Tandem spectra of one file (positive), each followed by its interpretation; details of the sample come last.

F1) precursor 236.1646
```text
(84.0810 : 9) C5H10N+
(91.0543 : 74) C7H7+
(116.0067 : 4)
(121.0643 : 4) C8H9O+
(137.1077 : 5)
(144.1017 : 19) C7H14NO2+
(156.0092 : 4)
(190.1228 : 29) C12H16NO+
(208.0605 : 5)
(236.1644 : 100) precursor
```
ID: C14H22NO2+; most likely C14H21NO2 as [M+H]+. No structure assigned. tR 1.3 min.

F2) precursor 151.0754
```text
(67.0547 : 8) C5H7+
(79.0543 : 12) C6H7+
(95.0492 : 11) C6H7O+
(95.0856 : 13) C7H11+
(105.0699 : 35) C8H9+
(110.0601 : 24)
(123.0805 : 100) C8H11O+
(128.0192 : 11)
(133.0650 : 9) C9H9O+
(151.0756 : 28) precursor
```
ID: Ion formula C9H11O2+; adduct and structure open. tR 1.4 min.

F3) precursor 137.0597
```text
(67.0546 : 99) C5H7+
(79.0542 : 15) C6H7+
(81.0699 : 58) C6H9+
(91.0542 : 49) C7H7+
(95.0491 : 29) C6H7O+
(96.0444 : 25)
(109.0647 : 100) C7H9O+
(114.9711 : 55)
(119.0491 : 14) C8H7O+
(137.0594 : 72) precursor
```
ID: Ion formula C8H9O2+; adduct and structure open. tR 1.4 min.

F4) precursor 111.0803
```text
(55.0548 : 100) C4H7+
(67.0546 : 8) C5H7+
(69.0702 : 10) C5H9+
(70.9421 : 43)
(83.0495 : 10) C5H7O+
(83.0605 : 8)
(83.0857 : 73) C6H11+
(88.9523 : 18)
(93.0698 : 10) C7H9+
(111.0805 : 87) precursor
```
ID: Ion formula C7H11O+; adduct and structure open. tR 1.8 min.

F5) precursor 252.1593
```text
(77.0103 : 1)
(84.0809 : 1) C5H10N+
(86.0963 : 2) C5H12N+
(110.0714 : 1)
(121.0655 : 1) C8H9O+
(122.0222 : 1)
(190.1228 : 11) C12H16NO+
(207.0765 : 2)
(208.1338 : 2) C12H18NO2+
(252.1593 : 100) precursor
```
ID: Ion formula C14H22NO3+; adduct and structure open. tR 1.7 min.

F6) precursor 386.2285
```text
(83.0605 : 2) C4H7N2+
(95.0604 : 7) C5H7N2+
(110.0713 : 40) C5H8N3+
(112.0869 : 4) C5H10N3+
(113.0710 : 2)
(156.0768 : 19) C6H10N3O2+
(340.2230 : 23) C17H30N3O4+
(341.2240 : 1)
(342.2391 : 2) C17H32N3O4+
(386.2284 : 100) precursor
```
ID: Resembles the [M+H]+ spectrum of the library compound (CCCCCC(C)NC(Cc1cnc[nH]1)C(=O)O, m/z 254.1863); the precursor differs by +C5H8O4. Likely C18H31N3O6, observed as [M+H]+. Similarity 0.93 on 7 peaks. tR 1.7 min.

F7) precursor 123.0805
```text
(67.0545 : 18) C5H7+
(79.0544 : 10) C6H7+
(81.0450 : 9)
(81.0701 : 20) C6H9+
(95.0493 : 13) C6H7O+
(95.0855 : 25) C7H11+
(97.0075 : 10)
(100.0241 : 7)
(105.0700 : 7) C8H9+
(123.0804 : 100) precursor
```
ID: Ion formula C8H11O+; adduct and structure open. May be an in-source fragment of F2. tR 1.4 min.

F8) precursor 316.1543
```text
(55.0547 : 4) C4H7+
(84.0809 : 22) C5H10N+
(86.0966 : 24) C5H12N+
(101.0598 : 4) C5H9O2+
(128.0704 : 4) C6H10NO2+
(130.0863 : 5) C6H12NO2+
(199.1810 : 5)
(216.1019 : 35) C13H14NO2+
(285.1347 : 6) C17H19NO3+•
(316.1536 : 100) precursor
```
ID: Ion formula C18H22NO4+; adduct and structure open. tR 1.3 min.

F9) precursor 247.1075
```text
(56.0500 : 18) C3H6N+
(84.0808 : 15) C5H10N+
(156.0809 : 100) C11H10N+
(168.0808 : 41) C12H10N+
(170.0600 : 17) C11H8NO+
(175.0740 : 34)
(184.0759 : 39) C12H10NO+
(200.0706 : 20) C12H10NO2+
(202.0862 : 13) C12H12NO2+
(230.0806 : 39) C13H12NO3+
```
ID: Formula C13H14N2O3 ([M+H]+), rings plus double bonds: 8. No structure assigned. tR 1.4 min.

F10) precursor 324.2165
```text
(60.0559 : 3)
(84.0810 : 6) C5H10N+
(86.0964 : 4) C5H12N+
(97.0648 : 4) C6H9O+
(101.0599 : 5) C5H9O2+
(121.1001 : 3)
(123.1164 : 4) C9H15+
(138.9408 : 3)
(306.2064 : 49) C18H28NO3+
(324.2171 : 100) precursor
```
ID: Ion formula C18H30NO4+; adduct and structure open. tR 1.7 min.

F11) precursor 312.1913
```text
(110.0712 : 27) C5H8N3+
(152.0824 : 4) C7H10N3O+
(156.0770 : 5) C6H10N3O2+
(215.1385 : 4) C10H19N2O3+
(221.1648 : 25) C13H21N2O+
(224.1751 : 4) C12H22N3O+
(248.1757 : 11) C14H22N3O+
(266.1855 : 31) C14H24N3O2+
(294.1808 : 5) C15H24N3O3+
(312.1903 : 100) precursor
```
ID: C15H26N3O4+; most likely C15H25N3O4 as [M+H]+. No structure assigned. tR 1.7 min.
Ranked candidates for C15H25N3O4 [M+H]+: CCCCCC1OC(O)CC1n1cnc(CC(N)C(=O)O)c1, p=0.21; 3-hydroxynonanoyl histidine, CCCCCCC(O)CC(=O)NC(Cc1cnc[nH]1)C(=O)O (in silico), p=0.04; other, p=0.75

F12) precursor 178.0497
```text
(58.0655 : 23)
(91.0545 : 21) C7H7+
(104.0495 : 9) C7H6N+
(107.0488 : 6) C7H7O+
(119.0491 : 44) C8H7O+
(131.0855 : 8)
(132.0442 : 37) C8H6NO+
(136.0395 : 8) C7H6NO2+
(160.0394 : 63) C9H6NO2+
(178.0491 : 100) precursor
```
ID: Ion formula C9H8NO3+; adduct and structure open. tR 1.7 min.

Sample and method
Source: Mus musculus
Instrument: Q Exactive
Study design: Fecal metabolomics of male C57BL/6N mice in a sleep deprivation and social defeat stress study, sampled at four time points (surgery, pre-sleep deprivation, post-stress, necropsy). Mice received either MV or BBS treatment, and control groups include ad libitum sleep and home cage animals.
This injection: method: C18 reverse phase, positive mode, Q Exactive; strain: C57BL/6N; material: stool; treatment: BBS (control); latitude and longitude as deposited: 42.06 N, 87.67 W; sleep: sleep deprivation; time: post stress; extract: methanol-water (1:1)
Study: ONR Primary - Stool
